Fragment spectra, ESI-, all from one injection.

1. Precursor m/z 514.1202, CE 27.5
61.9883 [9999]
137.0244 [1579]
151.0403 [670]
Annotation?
Level 4: C21H24NO14-.
Assigned peaks: m/z 151.0403 C8H7O3-; m/z 137.0244 C7H5O3-

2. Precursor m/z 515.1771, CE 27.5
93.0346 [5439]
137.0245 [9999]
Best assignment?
Composition C23H31O13-; not identified further.
Assigned peaks: m/z 137.0245 C7H5O3-; m/z 93.0346 C6H5O-

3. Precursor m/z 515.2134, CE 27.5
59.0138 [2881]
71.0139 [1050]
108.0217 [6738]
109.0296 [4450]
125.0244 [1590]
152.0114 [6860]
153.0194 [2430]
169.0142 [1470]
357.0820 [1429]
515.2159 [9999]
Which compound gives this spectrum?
Likely formula C24H36O12 ([M-H]-, ion C24H35O12-).
Assigned peaks: m/z 515.2159 C24H35O12- (precursor); m/z 169.0142 C7H5O5-; m/z 153.0194 C7H5O4-; m/z 152.0114 C7H4O4-•; m/z 125.0244 C6H5O3-; m/z 109.0296 C6H5O2-; m/z 108.0217 C6H4O2-•; m/z 71.0139 C3H3O2-; m/z 59.0138 C2H3O2-

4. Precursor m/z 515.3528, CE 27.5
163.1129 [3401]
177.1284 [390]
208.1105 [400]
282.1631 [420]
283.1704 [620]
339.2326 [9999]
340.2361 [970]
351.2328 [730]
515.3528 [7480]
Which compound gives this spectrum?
Likely formula C35H48O3 ([M-H]-, ion C35H47O3-). Class: Benzene and substituted derivatives.
Assigned peaks: m/z 515.3528 C35H47O3- (precursor); m/z 351.2328 C24H31O2-; m/z 339.2326 C23H31O2-; m/z 283.1704 C19H23O2-; m/z 163.1129 C11H15O-

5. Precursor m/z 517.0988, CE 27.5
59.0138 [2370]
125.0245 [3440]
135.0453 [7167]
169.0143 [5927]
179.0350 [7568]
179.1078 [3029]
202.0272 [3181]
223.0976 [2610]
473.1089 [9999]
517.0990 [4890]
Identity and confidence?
Likely formula C24H22O13 ([M-H]-, ion C24H21O13-).
Candidates for C24H22O13 [M-H]-, with the chance of each: O=C(OCC1OC(Oc2cc(C(=O)O)c(O)c3ccccc23)C(O)C(O)C1O)c1cc(O)c(O)c(O)c1 (in silico) (0.17); not listed (0.83)
Assigned peaks: m/z 517.0990 C24H21O13- (precursor); m/z 473.1089 C23H21O11-; m/z 223.0976 C12H15O4-; m/z 202.0272 C11H6O4-•; m/z 179.0350 C9H7O4-; m/z 169.0143 C7H5O5-; m/z 135.0453 C8H7O2-; m/z 125.0245 C6H5O3-; m/z 59.0138 C2H3O2-

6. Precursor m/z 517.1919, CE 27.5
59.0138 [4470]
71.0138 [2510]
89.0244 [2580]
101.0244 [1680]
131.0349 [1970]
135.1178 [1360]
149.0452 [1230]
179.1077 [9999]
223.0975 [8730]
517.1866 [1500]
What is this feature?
Likely formula C23H34O13 ([M-H]-, ion C23H33O13-).
Assigned peaks: m/z 223.0975 C12H15O4-; m/z 179.1077 C11H15O2-; m/z 149.0452 C5H9O5-; m/z 135.1178 C10H15-; m/z 131.0349 C5H7O4-; m/z 101.0244 C4H5O3-; m/z 89.0244 C3H5O3-; m/z 71.0138 C3H3O2-; m/z 59.0138 C2H3O2-

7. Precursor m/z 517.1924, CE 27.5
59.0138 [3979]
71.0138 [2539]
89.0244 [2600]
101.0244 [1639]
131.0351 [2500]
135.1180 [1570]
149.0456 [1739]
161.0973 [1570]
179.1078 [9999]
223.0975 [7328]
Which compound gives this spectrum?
Composition C23H33O13-; not identified further.
Assigned peaks: m/z 223.0975 C12H15O4-; m/z 179.1078 C11H15O2-; m/z 161.0973 C11H13O-; m/z 149.0456 C5H9O5-; m/z 135.1180 C10H15-; m/z 131.0351 C5H7O4-; m/z 101.0244 C4H5O3-; m/z 89.0244 C3H5O3-; m/z 71.0138 C3H3O2-; m/z 59.0138 C2H3O2-

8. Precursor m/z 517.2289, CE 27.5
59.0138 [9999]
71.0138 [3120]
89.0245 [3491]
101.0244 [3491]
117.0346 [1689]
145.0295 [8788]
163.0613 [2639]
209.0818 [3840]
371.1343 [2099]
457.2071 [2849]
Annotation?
Composition C24H37O12-; not identified further.
Assigned peaks: m/z 457.2071 C22H33O10-; m/z 371.1343 C17H23O9-; m/z 209.0818 C11H13O4-; m/z 163.0613 C6H11O5-; m/z 145.0295 C9H5O2-; m/z 117.0346 C8H5O-; m/z 101.0244 C4H5O3-; m/z 89.0245 C3H5O3-; m/z 71.0138 C3H3O2-; m/z 59.0138 C2H3O2-

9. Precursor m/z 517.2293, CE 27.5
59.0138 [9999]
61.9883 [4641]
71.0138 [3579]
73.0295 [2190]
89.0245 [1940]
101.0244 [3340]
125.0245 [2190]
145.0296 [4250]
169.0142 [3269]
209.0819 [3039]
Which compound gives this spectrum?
Composition C24H37O12-; not identified further.
Assigned peaks: m/z 209.0819 C11H13O4-; m/z 169.0142 C7H5O5-; m/z 145.0296 C9H5O2-; m/z 125.0245 C6H5O3-; m/z 101.0244 C4H5O3-; m/z 89.0245 C3H5O3-; m/z 73.0295 C3H5O2-; m/z 71.0138 C3H3O2-; m/z 59.0138 C2H3O2-

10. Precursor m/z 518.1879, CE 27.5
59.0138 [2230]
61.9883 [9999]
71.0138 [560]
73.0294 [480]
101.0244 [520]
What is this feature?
Best ion formula, uncertain: C22H32NO13-.
Assigned peaks: m/z 101.0244 C4H5O3-; m/z 73.0294 C3H5O2-; m/z 71.0138 C3H3O2-; m/z 59.0138 C2H3O2-

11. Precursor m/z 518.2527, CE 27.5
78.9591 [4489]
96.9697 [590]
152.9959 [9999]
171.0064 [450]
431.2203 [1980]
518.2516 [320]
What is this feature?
[M-H]- of LPS 18:3, C24H42NO9P.
Assigned peaks: m/z 518.2516 C24H41NO9P- (precursor); m/z 431.2203 C21H36O7P-; m/z 171.0064 C3H8O6P-; m/z 152.9959 C3H6O5P-; m/z 96.9697 H2O4P-; m/z 78.9591 O3P-

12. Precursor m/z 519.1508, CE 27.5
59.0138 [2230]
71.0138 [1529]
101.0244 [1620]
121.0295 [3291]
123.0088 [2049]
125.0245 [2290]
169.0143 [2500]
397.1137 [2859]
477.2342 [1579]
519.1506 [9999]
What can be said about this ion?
Likely formula C25H28O12 ([M-H]-, ion C25H27O12-).
Assigned peaks: m/z 519.1506 C25H27O12- (precursor); m/z 397.1137 C18H21O10-; m/z 169.0143 C7H5O5-; m/z 125.0245 C6H5O3-; m/z 121.0295 C7H5O2-; m/z 101.0244 C4H5O3-; m/z 71.0138 C3H3O2-; m/z 59.0138 C2H3O2-

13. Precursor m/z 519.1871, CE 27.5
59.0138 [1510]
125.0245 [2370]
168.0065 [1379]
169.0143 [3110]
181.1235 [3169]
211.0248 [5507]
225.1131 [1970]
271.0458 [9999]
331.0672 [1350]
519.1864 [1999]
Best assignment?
Likely formula C26H32O11 ([M-H]-, ion C26H31O11-).
Assigned peaks: m/z 519.1864 C26H31O11- (precursor); m/z 331.0672 C13H15O10-; m/z 271.0458 C11H11O8-; m/z 225.1131 C12H17O4-; m/z 211.0248 C9H7O6-; m/z 181.1235 C11H17O2-; m/z 169.0143 C7H5O5-; m/z 168.0065 C7H4O5-•; m/z 125.0245 C6H5O3-; m/z 59.0138 C2H3O2-

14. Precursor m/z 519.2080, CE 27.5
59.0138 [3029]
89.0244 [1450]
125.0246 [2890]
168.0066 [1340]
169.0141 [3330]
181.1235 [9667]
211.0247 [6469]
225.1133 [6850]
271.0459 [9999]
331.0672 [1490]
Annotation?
Best ion formula, uncertain: C23H35O13-.
Assigned peaks: m/z 331.0672 C13H15O10-; m/z 271.0459 C11H11O8-; m/z 225.1133 C12H17O4-; m/z 211.0247 C9H7O6-; m/z 181.1235 C11H17O2-; m/z 169.0141 C7H5O5-; m/z 168.0066 C7H4O5-•; m/z 125.0246 C6H5O3-; m/z 89.0244 C3H5O3-; m/z 59.0138 C2H3O2-

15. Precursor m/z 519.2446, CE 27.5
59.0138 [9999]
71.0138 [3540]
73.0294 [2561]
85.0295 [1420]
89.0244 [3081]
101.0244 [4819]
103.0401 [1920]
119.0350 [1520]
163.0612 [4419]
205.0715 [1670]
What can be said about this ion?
Composition C24H39O12-; not identified further.
Assigned peaks: m/z 205.0715 C8H13O6-; m/z 163.0612 C6H11O5-; m/z 119.0350 C4H7O4-; m/z 103.0401 C4H7O3-; m/z 101.0244 C4H5O3-; m/z 89.0244 C3H5O3-; m/z 85.0295 C4H5O2-; m/z 73.0294 C3H5O2-; m/z 71.0138 C3H3O2-; m/z 59.0138 C2H3O2-

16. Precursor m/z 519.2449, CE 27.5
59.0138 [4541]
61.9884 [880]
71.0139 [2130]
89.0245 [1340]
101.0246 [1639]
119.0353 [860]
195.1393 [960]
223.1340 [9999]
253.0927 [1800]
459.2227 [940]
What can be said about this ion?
Composition C24H39O12-; not identified further.
Assigned peaks: m/z 253.0927 C9H17O8-; m/z 223.1340 C13H19O3-; m/z 195.1393 C12H19O2-; m/z 119.0353 C4H7O4-; m/z 101.0246 C4H5O3-; m/z 89.0245 C3H5O3-; m/z 71.0139 C3H3O2-; m/z 59.0138 C2H3O2-

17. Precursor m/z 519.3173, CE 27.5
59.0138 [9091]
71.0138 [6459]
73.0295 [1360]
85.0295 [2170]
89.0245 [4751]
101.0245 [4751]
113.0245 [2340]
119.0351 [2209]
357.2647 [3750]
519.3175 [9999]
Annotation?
Likely formula C26H48O10 ([M-H]-, ion C26H47O10-).
Assigned peaks: m/z 519.3175 C26H47O10- (precursor); m/z 357.2647 C20H37O5-; m/z 119.0351 C4H7O4-; m/z 113.0245 C5H5O3-; m/z 101.0245 C4H5O3-; m/z 89.0245 C3H5O3-; m/z 85.0295 C4H5O2-; m/z 73.0295 C3H5O2-; m/z 71.0138 C3H3O2-; m/z 59.0138 C2H3O2-

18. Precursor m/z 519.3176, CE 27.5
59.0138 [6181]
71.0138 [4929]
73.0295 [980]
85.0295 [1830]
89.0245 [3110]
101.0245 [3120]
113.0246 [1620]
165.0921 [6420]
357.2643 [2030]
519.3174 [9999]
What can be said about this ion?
Likely formula C26H48O10 ([M-H]-, ion C26H47O10-).
Assigned peaks: m/z 519.3174 C26H47O10- (precursor); m/z 357.2643 C20H37O5-; m/z 165.0921 C10H13O2-; m/z 113.0246 C5H5O3-; m/z 101.0245 C4H5O3-; m/z 89.0245 C3H5O3-; m/z 85.0295 C4H5O2-; m/z 73.0295 C3H5O2-; m/z 71.0138 C3H3O2-; m/z 59.0138 C2H3O2-

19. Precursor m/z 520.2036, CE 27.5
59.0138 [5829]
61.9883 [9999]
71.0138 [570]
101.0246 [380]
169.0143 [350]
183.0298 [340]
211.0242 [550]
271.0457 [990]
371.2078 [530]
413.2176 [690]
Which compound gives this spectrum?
The ion is best explained as C22H34NO13-.
Assigned peaks: m/z 413.2176 C21H33O8-; m/z 371.2078 C19H31O7-; m/z 271.0457 C11H11O8-; m/z 211.0242 C9H7O6-; m/z 71.0138 C3H3O2-; m/z 59.0138 C2H3O2-

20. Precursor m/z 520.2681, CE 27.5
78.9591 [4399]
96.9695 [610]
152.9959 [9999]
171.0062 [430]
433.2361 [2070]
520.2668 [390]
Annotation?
Likely formula C24H44NO9P ([M-H]-, ion C24H43NO9P-). Class: Glycerophospholipids.
Assigned peaks: m/z 520.2668 C24H43NO9P- (precursor); m/z 433.2361 C21H38O7P-; m/z 171.0062 C3H8O6P-; m/z 152.9959 C3H6O5P-; m/z 96.9695 H2O4P-; m/z 78.9591 O3P-

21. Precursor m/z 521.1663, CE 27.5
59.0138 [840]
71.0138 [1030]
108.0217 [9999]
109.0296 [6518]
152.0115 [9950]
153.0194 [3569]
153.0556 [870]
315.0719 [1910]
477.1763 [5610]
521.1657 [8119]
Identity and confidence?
Likely formula C25H30O12 ([M-H]-, ion C25H29O12-).
Assigned peaks: m/z 521.1657 C25H29O12- (precursor); m/z 477.1763 C24H29O10-; m/z 315.0719 C13H15O9-; m/z 153.0556 C8H9O3-; m/z 153.0194 C7H5O4-; m/z 152.0115 C7H4O4-•; m/z 109.0296 C6H5O2-; m/z 108.0217 C6H4O2-•; m/z 71.0138 C3H3O2-; m/z 59.0138 C2H3O2-

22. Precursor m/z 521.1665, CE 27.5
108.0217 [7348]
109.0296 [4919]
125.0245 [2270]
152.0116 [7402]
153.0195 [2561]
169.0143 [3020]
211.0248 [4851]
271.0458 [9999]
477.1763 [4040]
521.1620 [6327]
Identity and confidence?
Not annotated.

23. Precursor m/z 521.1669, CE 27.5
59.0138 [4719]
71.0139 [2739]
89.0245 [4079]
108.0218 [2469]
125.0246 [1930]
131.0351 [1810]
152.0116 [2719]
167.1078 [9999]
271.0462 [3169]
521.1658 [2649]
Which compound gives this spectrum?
Likely formula C25H30O12 ([M-H]-, ion C25H29O12-).
Assigned peaks: m/z 521.1658 C25H29O12- (precursor); m/z 271.0462 C11H11O8-; m/z 167.1078 C10H15O2-; m/z 152.0116 C7H4O4-•; m/z 131.0351 C5H7O4-; m/z 125.0246 C6H5O3-; m/z 108.0218 C6H4O2-•; m/z 89.0245 C3H5O3-; m/z 71.0139 C3H3O2-; m/z 59.0138 C2H3O2-

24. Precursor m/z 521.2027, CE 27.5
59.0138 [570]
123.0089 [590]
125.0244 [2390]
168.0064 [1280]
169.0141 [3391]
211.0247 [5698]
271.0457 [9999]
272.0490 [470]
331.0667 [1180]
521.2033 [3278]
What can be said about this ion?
Likely formula C26H34O11 ([M-H]-, ion C26H33O11-). Class: Fatty Acyls.
Candidates for C26H34O11 [M-H]-, with the chance of each: CC1=CC(=O)CC(C)(C)C1C=CC(C)OC1OC(COC(=O)c2cc(O)c(O)c(O)c2)C(O)C(O)C1O (0.23); not listed (0.77)
Assigned peaks: m/z 521.2033 C26H33O11- (precursor); m/z 331.0667 C13H15O10-; m/z 271.0457 C11H11O8-; m/z 211.0247 C9H7O6-; m/z 169.0141 C7H5O5-; m/z 168.0064 C7H4O5-•; m/z 125.0244 C6H5O3-; m/z 59.0138 C2H3O2-

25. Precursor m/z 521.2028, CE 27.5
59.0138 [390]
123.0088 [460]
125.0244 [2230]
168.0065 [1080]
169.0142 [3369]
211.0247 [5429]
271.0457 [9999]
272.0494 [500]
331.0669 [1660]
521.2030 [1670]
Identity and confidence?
Likely formula C26H34O11 ([M-H]-, ion C26H33O11-). Class: Fatty Acyls.
Candidates for C26H34O11 [M-H]-, with the chance of each: CC1=CC(=O)CC(C)(C)C1C=CC(C)OC1OC(COC(=O)c2cc(O)c(O)c(O)c2)C(O)C(O)C1O (0.23); not listed (0.77)
Assigned peaks: m/z 521.2030 C26H33O11- (precursor); m/z 331.0669 C13H15O10-; m/z 271.0457 C11H11O8-; m/z 211.0247 C9H7O6-; m/z 169.0142 C7H5O5-; m/z 168.0065 C7H4O5-•; m/z 125.0244 C6H5O3-

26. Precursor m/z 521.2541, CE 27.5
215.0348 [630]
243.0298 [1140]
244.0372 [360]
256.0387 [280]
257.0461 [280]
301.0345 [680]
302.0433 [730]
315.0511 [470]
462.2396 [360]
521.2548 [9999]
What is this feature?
Composition C31H37O7-; not identified further.
Assigned peaks: m/z 521.2548 C31H37O7- (precursor); m/z 315.0511 C16H11O7-; m/z 302.0433 C15H10O7-•; m/z 257.0461 C14H9O5-; m/z 256.0387 C14H8O5-•; m/z 244.0372 C13H8O5-•; m/z 243.0298 C13H7O5-; m/z 215.0348 C12H7O4-

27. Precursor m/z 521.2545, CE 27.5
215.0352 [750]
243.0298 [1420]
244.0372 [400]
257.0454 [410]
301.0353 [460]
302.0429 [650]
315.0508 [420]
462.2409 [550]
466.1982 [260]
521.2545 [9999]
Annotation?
Composition C31H37O7-; not identified further.
Assigned peaks: m/z 521.2545 C31H37O7- (precursor); m/z 462.2409 C29H34O5-•; m/z 315.0508 C16H11O7-; m/z 302.0429 C15H10O7-•; m/z 301.0353 C15H9O7-; m/z 257.0454 C14H9O5-; m/z 244.0372 C13H8O5-•; m/z 243.0298 C13H7O5-; m/z 215.0352 C12H7O4-

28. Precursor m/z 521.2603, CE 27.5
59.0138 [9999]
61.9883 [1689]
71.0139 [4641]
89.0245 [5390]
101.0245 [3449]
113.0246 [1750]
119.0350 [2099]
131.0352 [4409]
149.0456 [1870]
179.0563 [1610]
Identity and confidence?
Composition C24H41O12-; not identified further.
Assigned peaks: m/z 179.0563 C6H11O6-; m/z 149.0456 C5H9O5-; m/z 131.0352 C5H7O4-; m/z 119.0350 C4H7O4-; m/z 113.0246 C5H5O3-; m/z 101.0245 C4H5O3-; m/z 89.0245 C3H5O3-; m/z 71.0139 C3H3O2-; m/z 59.0138 C2H3O2-

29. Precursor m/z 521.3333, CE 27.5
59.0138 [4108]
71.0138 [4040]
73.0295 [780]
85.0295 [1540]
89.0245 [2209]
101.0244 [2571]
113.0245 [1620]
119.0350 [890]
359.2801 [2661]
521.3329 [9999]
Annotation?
Composition C26H49O10-; not identified further.
Assigned peaks: m/z 521.3329 C26H49O10- (precursor); m/z 359.2801 C20H39O5-; m/z 119.0350 C4H7O4-; m/z 113.0245 C5H5O3-; m/z 101.0244 C4H5O3-; m/z 89.0245 C3H5O3-; m/z 85.0295 C4H5O2-; m/z 73.0295 C3H5O2-; m/z 71.0138 C3H3O2-; m/z 59.0138 C2H3O2-

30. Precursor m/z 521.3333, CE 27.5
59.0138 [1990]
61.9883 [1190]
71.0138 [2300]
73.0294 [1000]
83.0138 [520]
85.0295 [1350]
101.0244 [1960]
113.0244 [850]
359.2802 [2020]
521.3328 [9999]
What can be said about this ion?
Composition C26H49O10-; not identified further.
Assigned peaks: m/z 521.3328 C26H49O10- (precursor); m/z 359.2802 C20H39O5-; m/z 113.0244 C5H5O3-; m/z 101.0244 C4H5O3-; m/z 85.0295 C4H5O2-; m/z 83.0138 C4H3O2-; m/z 73.0294 C3H5O2-; m/z 71.0138 C3H3O2-; m/z 59.0138 C2H3O2-

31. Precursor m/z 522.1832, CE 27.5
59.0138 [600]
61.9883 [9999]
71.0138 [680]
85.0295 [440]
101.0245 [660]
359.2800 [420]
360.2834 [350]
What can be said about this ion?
Precursor ion composition C21H32NO14-; no structure assigned.
Assigned peaks: m/z 101.0245 C4H5O3-; m/z 85.0295 C4H5O2-; m/z 71.0138 C3H3O2-; m/z 59.0138 C2H3O2-

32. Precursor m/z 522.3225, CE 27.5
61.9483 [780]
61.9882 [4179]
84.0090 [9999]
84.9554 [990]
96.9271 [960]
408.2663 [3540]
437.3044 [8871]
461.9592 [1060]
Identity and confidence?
No annotation.

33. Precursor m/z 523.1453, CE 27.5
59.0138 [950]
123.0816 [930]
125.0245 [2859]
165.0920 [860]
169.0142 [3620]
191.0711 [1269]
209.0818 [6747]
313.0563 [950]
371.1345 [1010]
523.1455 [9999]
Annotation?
Likely formula C24H28O13 ([M-H]-, ion C24H27O13-). Class: Organooxygen compounds.
Assigned peaks: m/z 523.1455 C24H27O13- (precursor); m/z 371.1345 C17H23O9-; m/z 313.0563 C13H13O9-; m/z 209.0818 C11H13O4-; m/z 191.0711 C11H11O3-; m/z 169.0142 C7H5O5-; m/z 165.0920 C10H13O2-; m/z 125.0245 C6H5O3-; m/z 123.0816 C8H11O-; m/z 59.0138 C2H3O2-

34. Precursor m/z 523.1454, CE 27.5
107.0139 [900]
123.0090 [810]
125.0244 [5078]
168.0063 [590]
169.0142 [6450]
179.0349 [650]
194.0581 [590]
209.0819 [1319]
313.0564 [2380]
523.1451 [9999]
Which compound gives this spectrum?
Composition C24H27O13-; not identified further.
Assigned peaks: m/z 523.1451 C24H27O13- (precursor); m/z 313.0564 C13H13O9-; m/z 209.0819 C11H13O4-; m/z 179.0349 C9H7O4-; m/z 169.0142 C7H5O5-; m/z 125.0244 C6H5O3-

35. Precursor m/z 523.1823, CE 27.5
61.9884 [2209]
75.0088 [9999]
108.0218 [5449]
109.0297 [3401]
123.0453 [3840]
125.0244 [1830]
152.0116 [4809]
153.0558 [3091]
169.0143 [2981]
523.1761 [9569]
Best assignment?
No confident match or formula.

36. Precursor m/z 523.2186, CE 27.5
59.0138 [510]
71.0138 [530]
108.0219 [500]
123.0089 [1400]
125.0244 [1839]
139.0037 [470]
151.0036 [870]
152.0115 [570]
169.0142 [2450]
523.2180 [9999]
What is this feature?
C26H36O11, [M-H]-: c1(C(=O)OCC2OC(OC(C)CCC3C(C)=CC(=O)CC3(C)C)C(O)C(O)C2O)cc(O)c(O)c(O)c1 or an isomer (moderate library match). Compound class: Lipids and lipid-like molecules > Fatty Acyls.
Assigned peaks: m/z 523.2180 C26H35O11- (precursor); m/z 169.0142 C7H5O5-; m/z 125.0244 C6H5O3-; m/z 71.0138 C3H3O2-; m/z 59.0138 C2H3O2-

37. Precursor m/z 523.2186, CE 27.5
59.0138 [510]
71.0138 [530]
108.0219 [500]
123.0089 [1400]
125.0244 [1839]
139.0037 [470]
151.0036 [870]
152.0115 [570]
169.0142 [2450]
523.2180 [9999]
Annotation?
C26H36O11, [M-H]-: CC1=CC(=O)CC(C)(C)C1CCC(C)OC1OC(COC(=O)c2cc(O)c(O)c(O)c2)C(O)C(O)C1O or an isomer (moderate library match). (Lipids and lipid-like molecules / Fatty Acyls).
Assigned peaks: m/z 523.2180 C26H35O11- (precursor); m/z 169.0142 C7H5O5-; m/z 125.0244 C6H5O3-; m/z 71.0138 C3H3O2-; m/z 59.0138 C2H3O2-

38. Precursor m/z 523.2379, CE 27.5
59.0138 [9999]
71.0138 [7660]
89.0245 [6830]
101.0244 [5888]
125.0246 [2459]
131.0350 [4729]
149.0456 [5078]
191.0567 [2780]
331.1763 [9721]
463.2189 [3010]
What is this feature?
Composition C23H39O13-; not identified further.
Assigned peaks: m/z 463.2189 C21H35O11-; m/z 331.1763 C16H27O7-; m/z 191.0567 C7H11O6-; m/z 149.0456 C5H9O5-; m/z 131.0350 C5H7O4-; m/z 125.0246 C6H5O3-; m/z 101.0244 C4H5O3-; m/z 89.0245 C3H5O3-; m/z 71.0138 C3H3O2-; m/z 59.0138 C2H3O2-

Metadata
Study organism: Toxicodendron succedaneum
MS platform: Q Exactive
Dataset: Reference metabolome of Toxicodendron succedaneum, several tissues, redundant spectra removed
